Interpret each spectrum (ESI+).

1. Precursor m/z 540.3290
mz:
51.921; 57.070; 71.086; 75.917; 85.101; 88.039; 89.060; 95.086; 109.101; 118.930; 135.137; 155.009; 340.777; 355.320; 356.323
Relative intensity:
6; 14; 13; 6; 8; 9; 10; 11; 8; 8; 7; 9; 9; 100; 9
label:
-; C4H9+; C5H11+; -; C6H13+; C3H6NO2+; C4H9O2+; C7H11+; C8H13+; -; -; -; -; C22H43O3+ (C3H8NO6P lost); -
Call: The ion is C25H51NO9P+. Likely class: Glycerophospholipids. It comes off at 418 s.

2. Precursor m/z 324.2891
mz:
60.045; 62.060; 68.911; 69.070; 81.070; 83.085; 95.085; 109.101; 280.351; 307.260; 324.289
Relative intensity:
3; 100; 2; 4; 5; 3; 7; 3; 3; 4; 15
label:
-; C2H8NO+; -; C5H9+; C6H9+; -; C7H11+; -; -; -; precursor
Call: [M+H]+ of NAE 18:2, C20H37NO2. It comes off at 419 s.

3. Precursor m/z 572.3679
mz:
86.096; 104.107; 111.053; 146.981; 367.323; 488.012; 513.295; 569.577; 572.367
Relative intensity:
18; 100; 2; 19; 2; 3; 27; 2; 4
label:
C5H12N+; C5H14NO+; -; C2H5NaO4P+; -; -; C25H47NaO7P+ (C3H9N lost); -; precursor
Call: Ion C28H56NNaO7P+, likely [M+Na]+ of C28H56NO7P; structure open. Likely class: Glycerophospholipids. It comes off at 419 s.

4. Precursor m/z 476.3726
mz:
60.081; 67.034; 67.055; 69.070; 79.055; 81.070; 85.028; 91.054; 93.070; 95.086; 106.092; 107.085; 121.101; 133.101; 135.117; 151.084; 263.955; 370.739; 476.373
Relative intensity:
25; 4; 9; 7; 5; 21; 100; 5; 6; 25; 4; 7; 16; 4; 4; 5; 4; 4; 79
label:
C3H10N+; -; C5H7+; C5H9+; C6H7+; C6H9+; C4H5O2+; C7H7+; C7H9+; C7H11+; -; C8H11+; C9H13+; C10H13+; -; -; -; -; precursor
Call: The ion is C29H50NO4+. Likely class: Fatty Acyls. It comes off at 421 s.

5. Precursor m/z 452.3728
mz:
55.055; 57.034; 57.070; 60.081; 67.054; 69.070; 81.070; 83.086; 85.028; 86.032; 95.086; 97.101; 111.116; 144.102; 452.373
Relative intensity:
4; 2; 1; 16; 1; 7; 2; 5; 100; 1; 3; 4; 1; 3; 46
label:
-; -; -; C3H10N+; -; C5H9+; -; C6H11+; C4H5O2+; -; -; -; -; -; precursor
Call: The ion is C27H50NO4+. Likely class: Fatty Acyls. It comes off at 427 s.

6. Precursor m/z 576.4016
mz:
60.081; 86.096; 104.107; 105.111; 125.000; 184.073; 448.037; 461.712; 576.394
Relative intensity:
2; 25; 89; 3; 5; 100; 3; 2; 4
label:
-; C5H12N+; C5H14NO+; -; C2H6O4P+; C5H15NO4P+; -; -; -
Call: Lipid: LPC 22:2 (C30H58NO7P, [M+H]+). It comes off at 430 s.

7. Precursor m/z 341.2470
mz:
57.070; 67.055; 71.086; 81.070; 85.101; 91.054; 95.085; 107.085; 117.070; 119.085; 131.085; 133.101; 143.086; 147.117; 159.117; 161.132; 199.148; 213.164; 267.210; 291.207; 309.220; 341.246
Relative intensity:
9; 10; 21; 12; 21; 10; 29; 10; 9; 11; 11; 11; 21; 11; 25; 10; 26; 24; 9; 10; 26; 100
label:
C4H9+; C5H7+; C5H11+; C6H9+; C6H13+; C7H7+; C7H11+; C8H11+; C9H9+; C9H11+; C10H11+; C10H13+; C11H11+ (C12H22O2 lost); C11H15+ (C12H18O2 lost); C12H15+ (C11H18O2 lost); C12H17+ (C11H16O2 lost); C15H19+ (C8H14O2 lost); C16H21+ (C7H12O2 lost); C20H27+ (C3H6O2 lost); -; C22H29O+ (CH4O lost); precursor
Call: The ion is C23H33O2+. It comes off at 442 s.

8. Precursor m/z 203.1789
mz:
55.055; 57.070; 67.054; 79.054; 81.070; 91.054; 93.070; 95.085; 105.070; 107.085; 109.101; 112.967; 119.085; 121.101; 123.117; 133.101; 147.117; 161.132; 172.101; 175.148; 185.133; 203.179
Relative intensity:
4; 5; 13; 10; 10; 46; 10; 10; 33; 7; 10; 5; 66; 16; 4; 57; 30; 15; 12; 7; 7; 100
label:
C4H7+ (C11H16 lost); C4H9+ (C11H14 lost); C5H7+ (C10H16 lost); C6H7+ (C9H16 lost); C6H9+ (C9H14 lost); C7H7+ (C8H16 lost); C7H9+ (C8H14 lost); C7H11+ (C8H12 lost); C8H9+ (C7H14 lost); C8H11+ (C7H12 lost); C8H13+ (C7H10 lost); -; C9H11+ (C6H12 lost); C9H13+ (C6H10 lost); C9H15+ (C6H8 lost); C10H13+ (C5H10 lost); C11H15+ (C4H8 lost); C12H17+ (C3H6 lost); -; C13H19+ (C2H4 lost); -; precursor
Call: The ion is C15H23+. It comes off at 442 s.

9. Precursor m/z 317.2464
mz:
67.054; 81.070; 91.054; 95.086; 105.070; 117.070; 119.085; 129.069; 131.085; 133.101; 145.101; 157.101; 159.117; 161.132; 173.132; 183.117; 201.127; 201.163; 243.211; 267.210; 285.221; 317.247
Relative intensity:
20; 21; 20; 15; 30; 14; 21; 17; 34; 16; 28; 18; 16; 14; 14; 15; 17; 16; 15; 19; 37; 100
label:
C5H7+; C6H9+; C7H7+; C7H11+; C8H9+; C9H9+; C9H11+ (C12H22O2 lost); C10H9+ (C11H24O2 lost); C10H11+ (C11H22O2 lost); C10H13+ (C11H20O2 lost); C11H13+ (C10H20O2 lost); C12H13+ (C9H20O2 lost); C12H15+ (C9H18O2 lost); C12H17+ (C9H16O2 lost); C13H17+ (C8H16O2 lost); -; C14H17O+ (C7H16O lost); C15H21+ (C6H12O2 lost); C18H27+ (C3H6O2 lost); C20H27+ (CH6O2 lost); C20H29O+ (CH4O lost); precursor
Call: The ion is C21H33O2+. It comes off at 445 s.

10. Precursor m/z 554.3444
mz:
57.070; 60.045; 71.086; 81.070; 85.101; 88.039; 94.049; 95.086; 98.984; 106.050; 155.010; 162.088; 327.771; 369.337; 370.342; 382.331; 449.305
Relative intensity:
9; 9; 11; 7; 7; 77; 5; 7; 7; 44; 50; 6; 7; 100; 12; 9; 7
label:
C4H9+; C2H6NO+; C5H11+; C6H9+; C6H13+; C3H6NO2+; C2H8NO3+; C7H11+; H4O4P+; C3H8NO3+; C3H8O5P+; -; -; C23H45O3+ (C3H8NO6P lost); -; C23H44NO3+ (C3H9O6P lost); -
Call: [M+H]+ of LPS 20:0, C26H52NO9P. It comes off at 448 s.

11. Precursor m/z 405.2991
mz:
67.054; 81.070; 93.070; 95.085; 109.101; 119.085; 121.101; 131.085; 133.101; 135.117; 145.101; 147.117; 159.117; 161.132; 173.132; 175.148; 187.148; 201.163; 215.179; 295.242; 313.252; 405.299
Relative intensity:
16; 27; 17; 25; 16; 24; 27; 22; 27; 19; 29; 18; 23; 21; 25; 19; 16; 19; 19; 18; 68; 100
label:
C5H7+; C6H9+; C7H9+; C7H11+; C8H13+; C9H11+; C9H13+; C10H11+; C10H13+; C10H15+; C11H13+; C11H15+; C12H15+; C12H17+; C13H17+; C13H19+; C14H19+; C15H21+; C16H23+ (C9H18O4 lost); C22H31+ (C3H10O4 lost); C22H33O+ (C3H8O3 lost); precursor
Call: The ion is C25H41O4+. It comes off at 451 s.

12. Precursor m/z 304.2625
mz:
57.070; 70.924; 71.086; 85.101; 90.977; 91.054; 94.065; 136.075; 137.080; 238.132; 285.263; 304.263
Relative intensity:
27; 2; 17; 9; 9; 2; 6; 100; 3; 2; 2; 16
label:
C4H9+; -; C5H11+; C6H13+; -; -; C6H8N+; C8H10NO+ (C12H24 lost); -; -; -; precursor
Call: The ion is C20H34NO+. It comes off at 456 s.
Possible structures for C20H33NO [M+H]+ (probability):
- N-(4-dodecylphenyl)acetamide, CCCCCCCCCCCCc1ccc(NC(C)=O)cc1 0.10
- something else 0.90

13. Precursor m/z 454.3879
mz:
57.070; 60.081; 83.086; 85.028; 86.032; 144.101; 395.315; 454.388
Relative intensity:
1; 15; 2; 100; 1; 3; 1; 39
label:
-; C3H10N+; -; C4H5O2+; -; -; -; precursor
Call: acylcarnitine; CAR 20:1; C27H51NO4; [M+H]+. It comes off at 457 s.

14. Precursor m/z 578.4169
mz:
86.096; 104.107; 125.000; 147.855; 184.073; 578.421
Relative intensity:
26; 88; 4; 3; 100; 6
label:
C5H12N+; C5H14NO+; C2H6O4P+; -; C5H15NO4P+; precursor
Call: Fragments are those of a lysophosphatidylcholine. Mass fits LPC 22:1, C30H60NO7P, as [M+H]+. It comes off at 458 s.

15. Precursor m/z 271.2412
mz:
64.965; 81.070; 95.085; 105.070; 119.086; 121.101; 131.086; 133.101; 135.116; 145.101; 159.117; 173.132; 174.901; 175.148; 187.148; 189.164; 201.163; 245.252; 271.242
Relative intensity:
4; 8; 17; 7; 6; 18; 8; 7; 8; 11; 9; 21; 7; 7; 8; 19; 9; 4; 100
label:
-; C6H9+ (C14H22 lost); C7H11+ (C13H20 lost); C8H9+ (C12H22 lost); C9H11+ (C11H20 lost); C9H13+ (C11H18 lost); C10H11+ (C10H20 lost); C10H13+ (C10H18 lost); C10H15+ (C10H16 lost); C11H13+ (C9H18 lost); C12H15+ (C8H16 lost); C13H17+ (C7H14 lost); -; C13H19+ (C7H12 lost); C14H19+ (C6H12 lost); C14H21+ (C6H10 lost); C15H21+ (C5H10 lost); -; precursor
Call: The ion is C20H31+. It comes off at 461 s.

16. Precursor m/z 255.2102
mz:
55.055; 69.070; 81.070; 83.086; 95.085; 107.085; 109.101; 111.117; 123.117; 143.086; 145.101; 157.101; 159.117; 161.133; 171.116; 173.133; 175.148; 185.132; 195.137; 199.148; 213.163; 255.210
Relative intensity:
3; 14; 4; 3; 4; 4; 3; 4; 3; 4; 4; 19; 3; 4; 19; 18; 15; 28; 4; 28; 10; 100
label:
C4H7+; C5H9+ (C14H18 lost); C6H9+ (C13H18 lost); C6H11+ (C13H16 lost); C7H11+ (C12H16 lost); C8H11+ (C11H16 lost); C8H13+ (C11H14 lost); C8H15+ (C11H12 lost); C9H15+ (C10H12 lost); C11H11+ (C8H16 lost); C11H13+ (C8H14 lost); C12H13+ (C7H14 lost); C12H15+ (C7H12 lost); C12H17+ (C7H10 lost); C13H15+ (C6H12 lost); C13H17+ (C6H10 lost); C13H19+ (C6H8 lost); C14H17+ (C5H10 lost); -; C15H19+ (C4H8 lost); C16H21+ (C3H6 lost); precursor
Call: The ion is C19H27+. It comes off at 468 s.

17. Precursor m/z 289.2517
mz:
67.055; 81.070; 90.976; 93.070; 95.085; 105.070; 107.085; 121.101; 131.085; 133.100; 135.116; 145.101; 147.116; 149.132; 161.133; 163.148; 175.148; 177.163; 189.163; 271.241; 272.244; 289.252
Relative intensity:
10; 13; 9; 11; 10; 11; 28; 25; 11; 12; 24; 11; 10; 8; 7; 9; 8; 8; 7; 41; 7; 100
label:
C5H7+; C6H9+; -; C7H9+ (C13H24O lost); C7H11+ (C13H22O lost); C8H9+ (C12H24O lost); C8H11+ (C12H22O lost); C9H13+ (C11H20O lost); C10H11+ (C10H22O lost); C10H13+ (C10H20O lost); C10H15+ (C10H18O lost); C11H13+ (C9H20O lost); C11H15+ (C9H18O lost); C11H17+ (C9H16O lost); C12H17+ (C8H16O lost); C12H19+ (C8H14O lost); C13H19+ (C7H14O lost); C13H21+ (C7H12O lost); C14H21+ (C6H12O lost); C20H31+ (H2O lost); -; precursor
Call: The ion is C20H33O+. Likely class: Fatty Acyls. It comes off at 487 s.

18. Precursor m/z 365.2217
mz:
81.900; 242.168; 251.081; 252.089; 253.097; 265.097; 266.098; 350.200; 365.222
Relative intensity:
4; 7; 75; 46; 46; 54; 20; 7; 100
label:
-; -; C15H11N2O2+ (C8H18 lost); C15H12N2O2+•; C15H13N2O2+ (C8H16 lost); C16H13N2O2+ (C7H16 lost); -; -; precursor
Call: Ion C23H29N2O2+, likely [M+H]+ of C23H28N2O2; structure open. Likely class: Anthracenes. It comes off at 500 s.
Possible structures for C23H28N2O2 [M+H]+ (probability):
- 1-(methylamino)-4-(octylamino)anthracene-9,10-dione, CCCCCCCCNc1ccc(NC)c2c1C(=O)c1ccccc1C2=O 0.47
- 1-(2-ethylhexylamino)-4-(methylamino)anthracene-9,10-dione, CCCCC(CC)CNc1ccc(NC)c2c1C(=O)c1ccccc1C2=O 0.18
- something else 0.35

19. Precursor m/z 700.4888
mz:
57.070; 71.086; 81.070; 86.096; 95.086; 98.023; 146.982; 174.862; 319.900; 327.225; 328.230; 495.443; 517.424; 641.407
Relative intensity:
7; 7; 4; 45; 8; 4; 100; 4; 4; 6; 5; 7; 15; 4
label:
C4H9+; C5H11+; C6H9+; C5H12N+; C7H11+; -; C2H5NaO4P+; -; -; -; -; -; -; -
Call: [M+Na]+ of PC 28:0, C36H72NO8P. It comes off at 502 s.

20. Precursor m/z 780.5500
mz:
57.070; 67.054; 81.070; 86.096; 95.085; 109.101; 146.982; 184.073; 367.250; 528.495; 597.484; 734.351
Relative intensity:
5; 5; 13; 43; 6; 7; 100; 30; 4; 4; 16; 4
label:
C4H9+; C5H7+; C6H9+; C5H12N+; C7H11+; C8H13+; C2H5NaO4P+; -; -; -; -; -
Call: Ion C42H80NNaO8P+, likely [M+Na]+ of C42H80NO8P; structure open. Likely class: Glycerophospholipids. It comes off at 510 s.

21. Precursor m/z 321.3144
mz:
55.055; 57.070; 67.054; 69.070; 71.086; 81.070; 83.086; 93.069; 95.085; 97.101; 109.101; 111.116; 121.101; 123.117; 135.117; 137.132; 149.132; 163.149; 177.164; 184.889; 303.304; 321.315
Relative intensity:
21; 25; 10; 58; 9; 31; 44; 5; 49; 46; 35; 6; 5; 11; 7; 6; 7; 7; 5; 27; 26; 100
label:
C4H7+; C4H9+; C5H7+; C5H9+; C5H11+; C6H9+; C6H11+; C7H9+; C7H11+; C7H13+; C8H13+; C8H15+; C9H13+; C9H15+ (C13H26O lost); C10H15+ (C12H26O lost); C10H17+ (C12H24O lost); C11H17+ (C11H24O lost); C12H19+ (C10H22O lost); C13H21+ (C9H20O lost); -; C22H39+ (H2O lost); precursor
Call: The ion is C22H41O+. It comes off at 544 s.

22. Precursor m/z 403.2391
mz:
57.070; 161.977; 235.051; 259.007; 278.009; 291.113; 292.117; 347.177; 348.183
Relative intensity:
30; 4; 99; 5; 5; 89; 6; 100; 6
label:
C4H9+; -; C12H12O3P+ (C12H24 lost); -; -; C16H20O3P+ (C8H16 lost); -; C20H28O3P+ (C4H8 lost); -
Call: Ion C24H36O3P+, likely [M+H]+ of C24H35O3P; structure open. Likely class: Benzene and substituted derivatives. It comes off at 548 s.
Possible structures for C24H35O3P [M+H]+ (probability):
- CC(C)(C)c1ccc(OP(O)Oc2ccc(C(C)(C)C)cc2C(C)(C)C)cc1 0.12
- CC(C)(C)c1ccc(OP(O)Oc2ccccc2C(C)(C)C)c(C(C)(C)C)c1 0.09
- CCCCOP(Oc1ccc(C(C)(C)C)cc1)Oc1ccc(C(C)(C)C)cc1 (in silico) 0.04
- something else 0.75

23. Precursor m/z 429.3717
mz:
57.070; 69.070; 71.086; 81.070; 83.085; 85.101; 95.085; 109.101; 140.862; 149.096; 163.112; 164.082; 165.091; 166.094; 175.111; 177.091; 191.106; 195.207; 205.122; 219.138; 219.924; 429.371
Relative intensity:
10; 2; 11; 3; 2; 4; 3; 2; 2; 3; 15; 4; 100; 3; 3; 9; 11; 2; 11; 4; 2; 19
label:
C4H9+; -; C5H11+; -; -; -; -; -; -; -; C11H15O+; -; C10H13O2+; -; -; C11H13O2+; C12H15O2+; -; C13H17O2+; C14H19O2+; -; precursor
Call: The ion is C29H49O2+. Likely class: Prenol lipids. It comes off at 581 s.
Possible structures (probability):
- Cc1c(C)c2c(c(C)c1O)C=CC(C)(CCCC(C)CCCC(C)CCCC(C)C)O2 as [M+H]+ 0.12
- Tocopherylquinone, CC1=C(C)C(=O)C(CCC(C)(O)CCCC(C)CCCC(C)CCCC(C)C)=C(C)C1=O as [M+H-H2O]+ 0.09
- Cc1c(C)c2c(c(C)c1O)CCC(C)(CCCC(C)CCCC(C)CCCC(C)(C)O)O2 as [M+H-H2O]+ 0.04
- 13-hydroxy-alpha-tocopherol, Cc1c(C)c2c(c(C)c1O)CCC(C)(CCCC(C)CCCC(C)CCCC(C)CO)O2 as [M+H-H2O]+ 0.03
- something else 0.72

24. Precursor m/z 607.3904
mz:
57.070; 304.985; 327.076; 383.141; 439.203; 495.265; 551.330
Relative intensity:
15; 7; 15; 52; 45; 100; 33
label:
C4H9+; -; -; C22H24O4P+; C26H32O4P+ (C12H24 lost); C30H40O4P+ (C8H16 lost); C34H48O4P+ (C4H8 lost)
Call: Ion C38H56O4P+, likely [M+H]+ of C38H55O4P; structure open. Likely class: Organic phosphoric acids and derivatives. It comes off at 636 s.
Possible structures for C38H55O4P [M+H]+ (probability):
- CC(C)(C)c1ccc(OP(=O)(Oc2ccc(C(C)(C)C)cc2C(C)(C)C)Oc2ccc(C(C)(C)C)cc2C(C)(C)C)cc1 (in silico) 0.15
- (2-tert-butylphenyl) bis(2,4-ditert-butylphenyl) phosphate, CC(C)(C)c1ccc(OP(=O)(Oc2ccccc2C(C)(C)C)Oc2ccc(C(C)(C)C)cc2C(C)(C)C)c(C(C)(C)C)c1 0.14
- something else 0.71

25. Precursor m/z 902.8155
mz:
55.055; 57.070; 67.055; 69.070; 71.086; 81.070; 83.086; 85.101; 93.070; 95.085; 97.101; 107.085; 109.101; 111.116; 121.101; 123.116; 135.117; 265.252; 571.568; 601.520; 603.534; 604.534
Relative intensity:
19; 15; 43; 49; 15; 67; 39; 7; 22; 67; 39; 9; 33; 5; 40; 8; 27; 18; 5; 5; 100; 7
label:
C4H7+; C4H9+; C5H7+; C5H9+; C5H11+; C6H9+; C6H11+; C6H13+; C7H9+; C7H11+; C7H13+; C8H11+; C8H13+; C8H15+; C9H13+; C9H15+; C10H15+; C18H33O+; -; C39H69O4+; C39H71O4+; -
Call: Lipid: TG 54:3 (C57H104O6, [M+NH4]+). Sum composition; the individual chains are not resolved. It comes off at 698 s.

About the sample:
Organism: Mus musculus
Acquired on: Q Exactive
Study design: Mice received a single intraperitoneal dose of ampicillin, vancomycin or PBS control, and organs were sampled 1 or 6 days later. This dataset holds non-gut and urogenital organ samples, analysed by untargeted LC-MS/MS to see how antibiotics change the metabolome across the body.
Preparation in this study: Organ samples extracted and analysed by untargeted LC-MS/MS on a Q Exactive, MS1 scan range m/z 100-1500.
Sample metadata: material: spleen; sex: female
Project: ABX 3D Mouse Plates 22-28
